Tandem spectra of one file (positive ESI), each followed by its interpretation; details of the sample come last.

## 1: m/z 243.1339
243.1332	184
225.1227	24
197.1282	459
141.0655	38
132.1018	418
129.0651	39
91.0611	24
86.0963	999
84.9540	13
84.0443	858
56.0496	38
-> C11H19N2O4+; most likely C11H18N2O4 as [M+H]+. No structure assigned. Likely class: Carboxylic acids and derivatives. Confidence 0.83. RT = 3.9 min.
Chance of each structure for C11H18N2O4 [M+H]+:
- 0.04 3-(5-butan-2-yl-3,6-dioxopiperazin-2-yl)propanoic acid, CCC(C)C1NC(=O)C(CCC(=O)O)NC1=O
- 0.04 PyroglutamylIsoleucine, CCC(C)C(NC(=O)C1CCC(=O)N1)C(=O)O
- 0.04 Pyroglutamylleucine, CC(C)CC(NC(=O)C1CCC(=O)N1)C(=O)O
- 0.88 something else
Peak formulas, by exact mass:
- 243.1332: C11H19N2O4+ precursor
- 197.1282: C10H17N2O2+ (CH2O2 lost)
- 132.1018: C6H14NO2+ (C5H5NO2 lost)
- 86.0963: C5H12N+ (C6H7NO4 lost)
- 84.0443: C4H6NO+ (C7H13NO3 lost)

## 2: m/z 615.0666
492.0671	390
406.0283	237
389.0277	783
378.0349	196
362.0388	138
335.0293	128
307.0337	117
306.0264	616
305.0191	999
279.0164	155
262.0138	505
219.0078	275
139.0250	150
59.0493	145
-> Not annotated. RT = 3.9 min

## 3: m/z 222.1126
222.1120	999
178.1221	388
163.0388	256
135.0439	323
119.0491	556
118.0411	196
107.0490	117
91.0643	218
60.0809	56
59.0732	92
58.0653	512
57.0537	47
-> The ion is C12H16NO3+. Confidence 1.00. RT = 4.0 min.
Peak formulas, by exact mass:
- 222.1120: C12H16NO3+ precursor
- 178.1221: C11H16NO+ (CO2 lost)
- 163.0388: C9H7O3+ (C3H9N lost)
- 135.0439: C8H7O2+ (C4H9NO lost)
- 119.0491: C8H7O+ (C4H9NO2 lost)
- 118.0411: C8H6O+•
- 107.0490: C7H7O+ (C5H9NO2 lost)
- 60.0809: C3H10N+ (C9H6O3 lost)
- 58.0653: C3H8N+ (C9H8O3 lost)

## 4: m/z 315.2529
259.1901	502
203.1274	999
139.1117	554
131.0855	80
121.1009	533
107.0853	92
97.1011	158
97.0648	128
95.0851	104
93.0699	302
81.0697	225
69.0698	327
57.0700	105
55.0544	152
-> C18H34O4, seen as [M+H]+. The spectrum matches Dibutyl sebacate, CCCCOC(=O)CCCCCCCCC(=O)OCCCC (MSI level 2). RT = 4.0 min.
Peak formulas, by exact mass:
- 259.1901: C14H27O4+ (*OC(=O)CCCCCCCCC(=O)OCCCC)
- 203.1274: C10H19O4+ (C8H16 lost)
- 139.1117: C9H15O+ (C9H20O3 lost)
- 131.0855: C10H11+ (C8H24O4 lost)
- 121.1009: C9H13+ (C9H22O4 lost)
- 107.0853: C8H11+
- 97.1011: C7H13+
- 97.0648: C6H9O+
- 95.0851: C7H11+
- 93.0699: C7H9+
- 81.0697: C6H9+
- 69.0698: C5H9+
- 57.0700: C4H9+ (*CCCC)
- 55.0544: C4H7+

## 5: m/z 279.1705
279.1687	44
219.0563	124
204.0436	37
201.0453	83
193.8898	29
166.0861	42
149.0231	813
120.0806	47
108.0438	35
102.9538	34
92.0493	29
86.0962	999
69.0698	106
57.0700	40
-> C15H23N2O3+; most likely C15H22N2O3 as [M+H]+. No structure assigned. Likely class: Carboxylic acids and derivatives. Confidence 0.97. RT = 4.0 min.
Chance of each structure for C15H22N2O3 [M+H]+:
- 0.17 H-Ile-Phe, CCC(C)C(N)C(=O)NC(Cc1ccccc1)C(=O)O
- 0.06 H-Leu-Phe-OH, CC(C)CC(N)C(=O)NC(Cc1ccccc1)C(=O)O
- 0.77 something else
Peak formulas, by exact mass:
- 279.1687: C15H23N2O3+ precursor
- 166.0861: C9H12NO2+ (C6H11NO lost)
- 149.0231: C8H5O3+ (C7H18N2 lost)
- 120.0806: C8H10N+ (C7H13NO3 lost)
- 86.0962: C5H12N+ (C10H11NO3 lost)
- 69.0698: C5H9+

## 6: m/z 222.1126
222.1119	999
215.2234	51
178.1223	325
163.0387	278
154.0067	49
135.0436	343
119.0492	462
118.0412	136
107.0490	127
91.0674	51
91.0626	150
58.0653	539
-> The ion is C12H16NO3+. Confidence 1.00. RT = 4.0 min.
Peak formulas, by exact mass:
- 222.1119: C12H16NO3+ precursor
- 178.1223: C11H16NO+ (CO2 lost)
- 163.0387: C9H7O3+ (C3H9N lost)
- 135.0436: C8H7O2+ (C4H9NO lost)
- 119.0492: C8H7O+ (C4H9NO2 lost)
- 118.0412: C8H6O+•
- 107.0490: C7H7O+ (C5H9NO2 lost)
- 58.0653: C3H8N+ (C9H8O3 lost)

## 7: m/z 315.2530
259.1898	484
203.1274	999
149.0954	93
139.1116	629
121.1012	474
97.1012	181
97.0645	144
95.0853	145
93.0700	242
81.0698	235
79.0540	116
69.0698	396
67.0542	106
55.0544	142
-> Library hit: Dibutyl sebacate; C18H34O4; [M+H]+; CCCCOC(=O)CCCCCCCCC(=O)OCCCC. RT = 4.0 min.
Peak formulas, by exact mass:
- 259.1898: C14H27O4+ (*OC(=O)CCCCCCCCC(=O)OCCCC)
- 203.1274: C10H19O4+ (C8H16 lost)
- 149.0954: C10H13O+ (C8H22O3 lost)
- 139.1116: C9H15O+ (C9H20O3 lost)
- 121.1012: C9H13+ (C9H22O4 lost)
- 97.1012: C7H13+
- 97.0645: C6H9O+
- 95.0853: C7H11+
- 93.0700: C7H9+
- 81.0698: C6H9+
- 79.0540: C6H7+
- 69.0698: C5H9+
- 67.0542: C5H7+
- 55.0544: C4H7+

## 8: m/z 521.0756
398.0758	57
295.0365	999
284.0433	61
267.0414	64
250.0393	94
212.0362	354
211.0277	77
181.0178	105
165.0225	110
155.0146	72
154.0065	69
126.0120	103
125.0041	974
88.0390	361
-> No confident match or formula. RT = 4.1 min

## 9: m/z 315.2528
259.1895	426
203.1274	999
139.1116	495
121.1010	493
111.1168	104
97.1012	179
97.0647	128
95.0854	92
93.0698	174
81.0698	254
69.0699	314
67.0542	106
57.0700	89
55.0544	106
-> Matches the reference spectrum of Dibutyl sebacate. Formula C18H34O4, ion [M+H]+, structure CCCCOC(=O)CCCCCCCCC(=O)OCCCC. RT = 4.1 min.
Peak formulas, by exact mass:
- 259.1895: C14H27O4+ (*OC(=O)CCCCCCCCC(=O)OCCCC)
- 203.1274: C10H19O4+ (C8H16 lost)
- 139.1116: C9H15O+ (C9H20O3 lost)
- 121.1010: C9H13+ (C9H22O4 lost)
- 111.1168: C8H15+
- 97.1012: C7H13+
- 97.0647: C6H9O+
- 95.0854: C7H11+
- 93.0698: C7H9+
- 81.0698: C6H9+
- 69.0699: C5H9+
- 67.0542: C5H7+
- 57.0700: C4H9+ (*CCCC)
- 55.0544: C4H7+

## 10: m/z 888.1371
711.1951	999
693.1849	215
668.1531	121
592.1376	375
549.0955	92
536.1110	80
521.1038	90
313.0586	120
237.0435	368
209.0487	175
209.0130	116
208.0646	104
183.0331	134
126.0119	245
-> No annotation. RT = 4.1 min

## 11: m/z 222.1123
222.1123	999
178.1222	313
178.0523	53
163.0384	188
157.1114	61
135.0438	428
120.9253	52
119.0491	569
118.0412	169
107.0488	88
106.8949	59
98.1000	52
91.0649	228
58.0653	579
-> The ion is C12H16NO3+. Confidence 1.00. RT = 4.1 min.
Peak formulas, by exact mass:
- 222.1123: C12H16NO3+ precursor
- 178.1222: C11H16NO+ (CO2 lost)
- 163.0384: C9H7O3+ (C3H9N lost)
- 135.0438: C8H7O2+ (C4H9NO lost)
- 119.0491: C8H7O+ (C4H9NO2 lost)
- 118.0412: C8H6O+•
- 107.0488: C7H7O+ (C5H9NO2 lost)
- 58.0653: C3H8N+ (C9H8O3 lost)

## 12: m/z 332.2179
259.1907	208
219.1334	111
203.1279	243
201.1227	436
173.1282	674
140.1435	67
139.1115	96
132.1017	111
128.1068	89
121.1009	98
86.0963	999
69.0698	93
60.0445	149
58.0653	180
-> C15H30N3O5+; most likely C15H29N3O5 as [M+H]+. No structure assigned. Confidence 0.93. RT = 4.1 min.
Peak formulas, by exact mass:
- 259.1907: C14H27O4+ (CH3N3O lost)
- 219.1334: C9H19N2O4+ (C6H11NO lost)
- 203.1279: C10H19O4+ (C5H11N3O lost)
- 201.1227: C9H17N2O3+ (C6H13NO2 lost)
- 173.1282: C8H17N2O2+ (C7H13NO3 lost)
- 140.1435: C9H18N+ (C6H12N2O5 lost)
- 139.1115: C9H15O+ (C6H15N3O4 lost)
- 132.1017: C6H14NO2+
- 128.1068: C7H14NO+
- 121.1009: C9H13+
- 86.0963: C5H12N+
- 69.0698: C5H9+
- 60.0445: C2H6NO+
- 58.0653: C3H8N+

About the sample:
Source: Homo sapiens
Mass spectrometer: Q Exactive
Treatment: before Trikafta
Clinical group: cystic fibrosis
Dataset: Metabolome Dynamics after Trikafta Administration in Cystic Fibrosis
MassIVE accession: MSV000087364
